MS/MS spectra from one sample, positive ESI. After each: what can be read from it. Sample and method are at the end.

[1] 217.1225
217.1227[999] <C14H17O2+ (precursor)> / 199.1121[56] <C14H15O+ loss of H2O> /
171.1168[91] <C13H15+ loss of CH2O2> / 157.1014[70] <C12H13+ loss of C2H4O2> /
151.0753[68] <C9H11O2+ loss of C5H6> / 149.0599[249] <C9H9O2+ loss of C5H8> /
147.1171[56] <C11H15+ loss of C3H2O2> / 147.0442[65] <C9H7O2+ loss of C5H10> /
143.0856[69] <C11H11+ loss of C3H6O2> / 136.0521[102] <C8H8O2+•> /
133.1013[116] / 123.0442[402] <C7H7O2+ loss of C7H10> /
119.0857[62] <C9H11+ loss of C5H6O2> / 111.0806[65] <C7H11O+> /
111.0441[112] <C6H7O2+> / 107.0856[163] <C8H11+> /
105.0700[123] <C8H9+> / 97.0285[198] <C5H5O2+> /
95.0493[58] <C6H7O+> / 93.0700[63] <C7H9+> /
91.0543[80] <C7H7+> / 79.0545[202] <C6H7+>
-> The ion is C14H17O2+. Estimated probability 1.00. It comes off at 560 s.

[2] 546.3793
546.3787[999] <C32H52NO6+ (precursor)> / 236.1496[136] <C10H22NO5+> /
184.0738[24] / 162.1129[31] <C7H16NO3+> /
145.1012[18] / 144.1020[57] <C7H14NO2+> /
133.1013[16] / 132.1021[26] <C6H14NO2+> /
131.0858[21] <C10H11+> / 121.1013[16] <C9H13+> /
119.0856[21] <C9H11+> / 107.0856[26] <C8H11+> /
105.0701[28] <C8H9+> / 104.1071[107] /
100.1122[93] <C6H14N+> / 95.0857[27] <C7H11+> /
95.0493[20] <C6H7O+> / 93.0700[31] <C7H9+> /
91.0543[33] <C7H7+> / 86.0967[14] /
81.0701[30] <C6H9+> / 79.0545[31] <C6H7+>
-> Fragments are those of a lyso-DGTS or lyso-DGTA betaine lipid. Mass fits LDGTS 22:6, C32H51NO6, as [M+H]+. It comes off at 585 s.

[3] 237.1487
237.1455[100] / 209.1172[172] <C12H17O3+ loss of C2H4> /
205.1224[675] <C13H17O2+ loss of CH4O> / 177.1274[96] <C12H17O+ loss of C2H4O2> /
163.1117[100] <C11H15O+ loss of C3H6O2> / 163.0755[325] <C10H11O2+ loss of C4H10O> /
159.1172[99] <C12H15+ loss of C2H6O3> / 153.0547[60] <C8H9O3+ loss of C6H12> /
149.0962[91] <C10H13O+ loss of C4H8O2> / 145.1013[232] /
135.0806[68] <C9H11O+> / 121.0648[56] <C8H9O+> /
117.0701[75] <C9H9+> / 115.0391[999] <C5H7O3+> /
111.0442[193] <C6H7O2+> / 107.0856[761] <C8H11+> /
105.0701[60] <C8H9+> / 99.0442[241] <C5H7O2+> /
93.0700[67] <C7H9+> / 87.0442[184] <C4H7O2+> /
85.0286[145] <C4H5O2+> / 79.0545[136] <C6H7+>
-> The ion is C14H21O3+. Estimated probability 0.99. It comes off at 599 s.

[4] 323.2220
323.2220[402] <C19H31O4+ (precursor)> / 231.1745[791] /
213.1638[760] <C16H21+> / 203.1795[214] <C15H23+> /
189.1638[108] <C14H21+> / 171.1169[315] <C13H15+> /
157.1013[185] <C12H13+> / 147.1168[679] <C11H15+> /
145.1012[302] / 135.1168[317] <C10H15+> /
133.1012[999] / 131.0856[336] <C10H11+> /
121.1012[512] <C9H13+> / 119.0856[397] <C9H11+> /
107.0855[197] <C8H11+> / 105.0699[328] <C8H9+> /
99.0805[114] <C6H11O+> / 95.0856[203] <C7H11+> /
93.0699[264] <C7H9+> / 91.0543[378] <C7H7+> /
81.0701[244] <C6H9+> / 79.0544[189] <C6H7+>
-> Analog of Dihydrotestosterone (CC12CCC3C(CCC4CC(=O)CCC43C)C1CCC2O); mass difference +31.9898, +O2. (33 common, 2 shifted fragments) So [M+H]+ of C19H30O4. The link is tentative. It comes off at 546 s.

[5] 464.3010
446.2889[511] / 428.2797[753] <C26H38NO4+ loss of 2 H2O> /
346.2379[301] <C21H32NO3+> / 241.1952[391] <C18H25+> /
214.1438[320] <C11H20NO3+> / 185.1325[558] <C14H17+> /
173.1326[417] <C13H17+> / 171.1169[565] <C13H15+> /
161.1326[310] <C12H17+> / 159.1169[611] <C12H15+> /
151.1118[772] <C10H15O+> / 147.1169[476] <C11H15+> /
145.1012[412] / 135.1168[917] <C10H15+> /
135.0805[282] <C9H11O+> / 133.1012[415] /
121.1012[760] <C9H13+> / 109.1012[999] <C8H13+> /
107.0856[641] <C8H11+> / 106.0499[560] <C3H8NO3+> /
95.0855[384] <C7H11+> / 93.0699[305] <C7H9+>
-> The ion is C26H42NO6+. Estimated probability 1.00. It comes off at 563 s.

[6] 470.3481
470.3488[990] <C26H48NO6+ (precursor)> / 452.3384[372] <C26H46NO5+ loss of H2O> /
417.2650[368] / 399.2532[337] /
236.1496[999] <C10H22NO5+> / 229.1589[219] <C16H21O+> /
227.1275[478] <C12H19O4+> / 209.1171[388] <C12H17O3+> /
183.1018[571] <C10H15O3+> / 177.0912[321] <C11H13O2+> /
157.0863[305] <C8H13O3+> / 151.0755[254] <C9H11O2+> /
149.0964[282] <C10H13O+> / 137.0963[304] <C9H13O+> /
133.1012[290] / 131.0856[241] <C10H11+> /
109.1013[456] <C8H13+> / 109.0649[234] <C7H9O+> /
107.0856[278] <C8H11+> / 95.0856[486] <C7H11+> /
95.0492[208] <C6H7O+> / 79.0545[243] <C6H7+>
-> [M+H]+ of LDGTS 16:2, C26H47NO6 (rule-based lipid annotation). It comes off at 580 s.

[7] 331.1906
331.1903[112] <C20H27O4+ (precursor)> / 313.1801[149] <C20H25O3+ loss of H2O> /
295.1695[144] <C20H23O2+ loss of 2 H2O> / 231.1018[289] <C14H15O3+> /
213.0912[294] <C14H13O2+> / 203.1068[553] <C13H15O2+> /
185.0963[423] <C13H13O+> / 167.0857[109] <C13H11+> /
161.0962[183] <C11H13O+> / 157.1014[137] <C12H13+> /
151.0755[999] <C9H11O2+> / 147.0806[199] <C10H11O+> /
143.0857[124] <C11H11+> / 123.0805[848] <C8H11O+> /
119.0857[121] <C9H11+> / 109.0649[118] <C7H9O+> /
107.0856[140] <C8H11+> / 107.0492[159] <C7H7O+> /
105.0700[177] <C8H9+> / 95.0856[405] <C7H11+> /
95.0492[107] <C6H7O+> / 81.0701[287] <C6H9+>
-> The ion is C20H27O4+. Estimated probability 1.00. It comes off at 547 s.

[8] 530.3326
259.2059[922] <C18H27O+> / 241.1952[999] <C18H25+> /
185.1325[346] <C14H17+> / 175.1482[700] <C13H19+> /
173.1326[364] <C13H17+> / 171.1169[442] <C13H15+> /
161.1326[940] <C12H17+> / 159.1169[440] <C12H15+> /
149.1326[325] <C11H17+> / 147.1169[555] <C11H15+> /
145.1013[296] / 135.1168[421] <C10H15+> /
133.1012[556] / 121.1013[528] <C9H13+> /
119.0856[522] <C9H11+> / 109.1012[342] <C8H13+> /
107.0856[343] <C8H11+> / 105.0700[531] <C8H9+> /
95.0856[439] <C7H11+> / 93.0700[451] <C7H9+> /
91.0543[353] <C7H7+> / 81.0701[413] <C6H9+>
-> Likely formula C27H44O9 ([M+NH4]+, ion C27H48NO9+). Estimated probability 0.97. It comes off at 578 s.

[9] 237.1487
237.1478[248] <C14H21O3+ (precursor)> / 219.1382[815] <C14H19O2+ loss of H2O> /
205.1225[702] <C13H17O2+ loss of CH4O> / 204.1147[117] <C13H16O2+•> /
191.1431[287] <C13H19O+ loss of CH2O2> / 187.1118[209] <C13H15O+ loss of CH6O2> /
177.1275[249] <C12H17O+ loss of C2H4O2> / 177.0913[146] <C11H13O2+ loss of C3H8O> /
163.1119[158] <C11H15O+ loss of C3H6O2> / 161.1326[530] <C12H17+ loss of C2H4O3> /
159.1170[999] <C12H15+ loss of C2H6O3> / 149.0963[129] <C10H13O+ loss of C4H8O2> /
135.1170[127] <C10H15+> / 135.0806[168] <C9H11O+> /
133.1012[161] / 131.0856[309] <C10H11+> /
125.0599[110] <C7H9O2+> / 121.1013[199] <C9H13+> /
119.0856[220] <C9H11+> / 107.0856[195] <C8H11+> /
105.0699[136] <C8H9+> / 99.0442[122] <C5H7O2+>
-> Likely formula C14H20O3 ([M+H]+, ion C14H21O3+). Estimated probability 0.89. It comes off at 568 s.

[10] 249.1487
249.1487[400] <C15H21O3+ (precursor)> / 231.1382[451] <C15H19O2+ loss of H2O> /
213.1276[33] / 203.1431[22] /
193.0861[27] / 189.1275[32] /
179.0704[182] <C10H11O3+ loss of C5H10> / 175.1119[167] <C12H15O+ loss of C3H6O2> /
175.0759[40] <C11H11O2+ loss of C4H10O> / 149.0599[210] <C9H9O2+> /
147.0805[31] / 137.1326[28] /
135.0805[230] <C9H11O+> / 123.0805[20] /
121.1013[80] <C9H13+> / 113.0234[41] <C5H5O3+> /
107.0492[66] <C7H7O+> / 95.0856[22] /
85.0650[999] <C5H9O+> / 81.0701[26]
-> The ion is C15H21O3+. Estimated probability 1.00. It comes off at 579 s.

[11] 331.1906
331.1903[999] <C20H27O4+ (precursor)> / 313.1797[460] <C20H25O3+ loss of H2O> /
295.1689[190] <C20H23O2+ loss of 2 H2O> / 285.1849[372] <C19H25O2+ loss of CH2O2> /
271.1692[250] <C18H23O2+ loss of C2H4O2> / 203.1070[209] <C13H15O2+> /
171.1169[210] <C13H15+> / 157.1014[235] <C12H13+> /
151.0755[425] <C9H11O2+> / 143.0857[190] <C11H11+> /
135.0806[188] <C9H11O+> / 133.1012[201] /
123.0807[401] <C8H11O+> / 121.1014[220] <C9H13+> /
119.0856[281] <C9H11+> / 109.0649[200] <C7H9O+> /
107.0857[258] <C8H11+> / 105.0700[249] <C8H9+> /
95.0856[308] <C7H11+> / 95.0492[236] <C6H7O+> /
93.0701[210] <C7H9+> / 81.0701[284] <C6H9+>
-> The ion is C20H27O4+. Estimated probability 1.00. It comes off at 541 s.

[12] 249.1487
249.1488[367] <C15H21O3+ (precursor)> / 231.1375[54] <C15H19O2+ loss of H2O> /
217.1227[254] <C14H17O2+ loss of CH4O> / 189.1275[130] <C13H17O+ loss of C2H4O2> /
189.0905[42] <C12H13O2+ loss of C3H8O> / 175.1119[237] <C12H15O+ loss of C3H6O2> /
171.1170[49] <C13H15+ loss of C2H6O3> / 165.0909[35] /
161.0963[70] <C11H13O+ loss of C4H8O2> / 149.0599[999] <C9H9O2+> /
147.1171[43] <C11H15+> / 147.0807[58] <C10H11O+> /
135.0805[73] <C9H11O+> / 133.1014[57] /
121.0650[37] / 121.0285[103] <C7H5O2+> /
119.0855[42] <C9H11+> / 107.0857[44] <C8H11+> /
95.0493[35] / 93.0701[41] <C7H9+> /
85.0650[853] <C5H9O+> / 81.0702[38]
-> The ion is C15H21O3+. Estimated probability 1.00. It comes off at 586 s.

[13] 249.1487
249.1494[322] <C15H21O3+ (precursor)> / 217.1228[41] <C14H17O2+ loss of CH4O> /
191.1066[49] <C12H15O2+ loss of C3H6O> / 189.1275[43] <C13H17O+ loss of C2H4O2> /
166.0626[49] / 165.1276[43] <C11H17O+ loss of C4H4O2> /
163.1120[37] / 149.0965[48] <C10H13O+> /
149.0598[47] <C9H9O2+> / 145.1012[44] /
133.1015[44] / 127.0391[445] <C6H7O3+> /
123.0804[36] / 119.0855[43] <C9H11+> /
107.0856[72] <C8H11+> / 107.0493[104] <C7H7O+> /
105.0699[39] / 95.0492[34] /
93.0700[33] / 85.0286[999] <C4H5O2+> /
81.0701[49] <C6H9+> / 79.0545[34]
-> The ion is C15H21O3+. Estimated probability 1.00. It comes off at 603 s.

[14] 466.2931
466.2934[187] <C22H45NO7P+ (precursor)> / 448.2828[102] <C22H43NO6P+ loss of H2O> /
363.2512[31] / 283.2275[29] /
184.0735[999] <C5H15NO4P+> / 124.9999[85] <C2H6O4P+> /
104.1071[932] <C5H14NO+> / 86.0966[196] <C5H12N+>
-> lysophosphatidylcholine; LPC 14:1; C22H44NO7P; [M+H]+. It comes off at 557 s.

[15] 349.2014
349.1995[697] <C20H29O5+ (precursor)> / 331.1897[637] <C20H27O4+ loss of H2O> /
195.1013[444] <C11H15O3+> / 177.0911[426] <C11H13O2+> /
175.1120[363] <C12H15O+> / 169.0856[553] <C9H13O3+> /
161.0962[383] <C11H13O+> / 151.0757[367] <C9H11O2+> /
149.0963[518] <C10H13O+> / 135.0806[419] <C9H11O+> /
133.1013[414] / 131.0858[406] <C10H11+> /
123.0806[382] <C8H11O+> / 119.0857[498] <C9H11+> /
109.1013[409] <C8H13+> / 109.0649[364] <C7H9O+> /
107.0857[999] <C8H11+> / 105.0701[491] <C8H9+> /
95.0857[353] <C7H11+> / 93.0700[447] <C7H9+> /
81.0702[382] <C6H9+> / 79.0544[472] <C6H7+>
-> Likely formula C20H28O5 ([M+H]+, ion C20H29O5+). Estimated probability 0.90. It comes off at 542 s.

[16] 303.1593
303.1593[316] <C18H23O4+ (precursor)> / 285.1848[140] /
285.1488[404] <C18H21O3+ loss of H2O> / 261.1486[46] <C16H21O3+ loss of C2H2O> /
257.1901[80] / 257.1542[47] <C17H21O2+ loss of CH2O2> /
245.1172[83] <C15H17O3+ loss of C3H6O> / 243.1380[97] <C16H19O2+ loss of C2H4O2> /
229.0862[999] <C14H13O3+ loss of C4H10O> / 203.1067[212] <C13H15O2+> /
187.1121[46] <C13H15O+> / 159.1171[49] <C12H15+> /
135.0806[67] <C9H11O+> / 133.1014[57] /
121.1011[49] <C9H13+> / 119.0856[56] <C9H11+> /
113.0598[90] <C6H9O2+> / 109.1012[50] <C8H13+> /
107.0855[69] <C8H11+> / 95.0857[53] <C7H11+> /
83.0494[84] <C5H7O+> / 81.0701[54] <C6H9+>
-> The ion is C18H23O4+. Estimated probability 1.00. It comes off at 558 s.

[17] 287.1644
287.1647[944] <C18H23O3+ (precursor)> / 269.1540[130] <C18H21O2+ loss of H2O> /
245.1540[289] <C16H21O2+ loss of C2H2O> / 231.1020[99] <C14H15O3+ loss of C4H8> /
229.1225[52] <C15H17O2+ loss of C3H6O> / 227.1431[75] <C16H19O+ loss of C2H4O2> /
223.1314[68] / 205.1225[106] <C13H17O2+ loss of C5H6O> /
203.1067[215] <C13H15O2+ loss of C5H8O> / 203.0704[55] <C12H11O3+ loss of C6H12> /
189.0913[89] <C12H13O2+ loss of C6H10O> / 177.0912[79] <C11H13O2+> /
161.0963[55] <C11H13O+> / 159.1171[50] <C12H15+> /
157.1015[52] <C12H13+> / 149.0600[999] <C9H9O2+> /
137.0963[200] <C9H13O+> / 109.1013[77] <C8H13+> /
109.0650[52] <C7H9O+> / 95.0858[54] <C7H11+> /
93.0701[51] <C7H9+> / 83.0494[585] <C5H7O+>
-> The ion is C18H23O3+. Estimated probability 1.00. It comes off at 546 s.

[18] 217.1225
217.1225[999] <C14H17O2+ (precursor)> / 188.0832[65] <C12H12O2+•> /
187.0754[76] <C12H11O2+ loss of C2H6> / 175.0754[58] <C11H11O2+ loss of C3H6> /
174.0676[145] <C11H10O2+•> / 173.0598[93] <C11H9O2+ loss of C3H8> /
171.1169[35] <C13H15+ loss of CH2O2> / 161.0598[29] <C10H9O2+ loss of C4H8> /
147.1168[47] <C11H15+ loss of C3H2O2> / 147.0441[41] <C9H7O2+ loss of C5H10> /
143.0856[27] <C11H11+ loss of C3H6O2> / 133.1012[237] /
129.0699[53] <C10H9+ loss of C4H8O2> / 123.0441[141] <C7H7O2+ loss of C7H10> /
119.0856[36] <C9H11+ loss of C5H6O2> / 117.0699[37] <C9H9+> /
110.0363[28] / 107.0856[49] <C8H11+> /
105.0699[104] <C8H9+> / 97.0285[542] <C5H5O2+> /
91.0543[63] <C7H7+> / 79.0544[61] <C6H7+>
-> The ion is C14H17O2+. Estimated probability 1.00. It comes off at 569 s.

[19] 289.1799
289.1801[999] <C18H25O3+ (precursor)> / 271.1696[675] <C18H23O2+ loss of H2O> /
243.1747[179] <C17H23O+ loss of CH2O2> / 231.1383[192] <C15H19O2+ loss of C3H6O> /
229.1587[363] <C16H21O+ loss of C2H4O2> / 229.1228[208] <C15H17O2+ loss of C3H8O> /
215.1070[346] <C14H15O2+ loss of C4H10O> / 191.1068[223] <C12H15O2+ loss of C6H10O> /
189.1276[248] <C13H17O+> / 187.1120[194] <C13H15O+> /
173.0964[183] <C12H13O+> / 171.1170[359] <C13H15+> /
161.0964[183] <C11H13O+> / 151.0755[168] <C9H11O2+> /
149.0962[189] <C10H13O+> / 149.0599[565] <C9H9O2+> /
145.1014[212] / 121.1013[219] <C9H13+> /
119.0857[179] <C9H11+> / 109.0650[226] <C7H9O+> /
107.0857[178] <C8H11+> / 95.0856[172] <C7H11+>
-> Likely formula C18H24O3 ([M+H]+, ion C18H25O3+). Estimated probability 0.85. It comes off at 559 s.

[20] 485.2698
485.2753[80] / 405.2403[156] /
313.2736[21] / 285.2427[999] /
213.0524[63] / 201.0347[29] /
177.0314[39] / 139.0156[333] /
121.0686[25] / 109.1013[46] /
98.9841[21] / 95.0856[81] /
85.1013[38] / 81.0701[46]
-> Not annotated. It comes off at 571 s.

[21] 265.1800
265.1811[105] <C16H25O3+ (precursor)> / 247.1696[999] <C16H23O2+ loss of H2O> /
229.1590[465] <C16H21O+ loss of 2 H2O> / 219.1747[511] <C15H23O+ loss of CH2O2> /
211.1484[144] <C16H19+ loss of 3 H2O> / 201.1639[188] <C15H21+ loss of CH2O2 + H2O> /
191.1068[130] <C12H15O2+ loss of C4H10O> / 189.1275[171] <C13H17O+ loss of C3H8O2> /
187.1119[112] <C13H15O+ loss of C3H10O2> / 179.1069[107] <C11H15O2+ loss of C5H10O> /
178.0990[119] <C11H14O2+•> / 177.0914[74] <C11H13O2+ loss of C5H12O> /
173.0965[77] / 163.1120[100] <C11H15O+> /
161.0963[79] <C11H13O+> / 159.1170[204] <C12H15+> /
149.0963[99] <C10H13O+> / 145.1013[193] /
133.1013[76] / 131.0855[83] <C10H11+> /
119.0856[83] <C9H11+> / 107.0856[85] <C8H11+>
-> Likely formula C16H24O3 ([M+H]+, ion C16H25O3+). Estimated probability 0.90. It comes off at 555 s.

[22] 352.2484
317.2112[347] <C20H29O3+ loss of H2O + NH3> / 299.2003[653] <C20H27O2+ loss of 2 H2O + NH3> /
229.1225[548] / 205.1225[999] <C13H17O2+> /
187.1119[835] <C13H15O+> / 185.0963[458] <C13H13O+> /
183.1170[459] <C14H15+> / 169.1013[763] <C13H13+> /
159.1170[441] <C12H15+> / 157.1014[398] <C12H13+> /
149.0962[380] <C10H13O+> / 145.1013[923] /
143.0856[446] <C11H11+> / 131.0856[668] <C10H11+> /
119.0856[572] <C9H11+> / 117.0700[564] <C9H9+> /
107.0856[463] <C8H11+> / 105.0700[452] <C8H9+> /
97.0649[426] <C6H9O+> / 95.0856[355] <C7H11+> /
93.0700[389] <C7H9+> / 91.0543[431] <C7H7+>
-> Likely formula C20H30O4 ([M+NH4]+, ion C20H34NO4+). Estimated probability 0.98. It comes off at 556 s.

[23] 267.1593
267.1587[232] <C15H23O4+ (precursor)> / 249.1850[22] /
235.1687[30] / 235.1331[95] <C14H19O3+ loss of CH4O> /
211.0756[37] / 207.1168[32] /
193.1225[999] <C12H17O2+ loss of C3H6O2> / 161.1327[35] /
151.0755[129] <C9H11O2+> / 147.1168[25] /
133.1012[25] / 121.1012[20] /
119.0857[22] / 111.0807[24] /
109.1015[23] / 109.0650[78] <C7H9O+> /
107.0856[22] / 95.0856[26] /
85.0649[34] / 81.0702[27]
-> The ion is C15H23O4+. Estimated probability 1.00. It comes off at 602 s.

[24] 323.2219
305.1743[25] / 251.1252[28] /
245.1544[21] / 189.1273[22] /
161.0964[22] / 155.1068[999] <C9H15O2+> /
145.1012[22] / 137.0962[40] <C9H13O+> /
135.0805[25] / 133.1013[30] /
121.1014[24] / 119.0855[29] /
113.0962[457] <C7H13O+> / 109.1012[28] /
109.0648[24] / 107.0856[34] /
105.0700[22] / 97.0649[218] <C6H9O+> /
95.0856[147] <C7H11+> / 93.0700[56] <C7H9+> /
91.0544[23] / 81.0701[28]
-> Tentative composition C19H31O4+. Estimated probability 0.80. It comes off at 558 s.

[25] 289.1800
289.1801[999] <C18H25O3+ (precursor)> / 271.1695[317] <C18H23O2+ loss of H2O> /
261.1849[201] <C17H25O2+ loss of CO> / 229.1592[322] <C16H21O+ loss of C2H4O2> /
213.1276[235] <C15H17O+ loss of C3H8O2> / 211.1485[180] <C16H19+ loss of C2H6O3> /
187.1121[184] <C13H15O+> / 173.1331[178] <C13H17+> /
173.0963[148] <C12H13O+> / 171.1169[153] <C13H15+> /
159.1171[162] <C12H15+> / 149.0963[166] <C10H13O+> /
145.1014[193] / 135.0806[254] <C9H11O+> /
133.1013[173] / 119.0857[204] <C9H11+> /
109.1013[167] <C8H13+> / 107.0857[288] <C8H11+> /
105.0700[175] <C8H9+> / 95.0856[220] <C7H11+> /
85.0650[306] <C5H9O+> / 81.0701[151] <C6H9+>
-> The ion is C18H25O3+. Estimated probability 0.99. It comes off at 602 s.

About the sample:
Source given for the study: Ocean Environmental Samples
Acquired on: Q Exactive
Run details: method: Q Exactive
Title: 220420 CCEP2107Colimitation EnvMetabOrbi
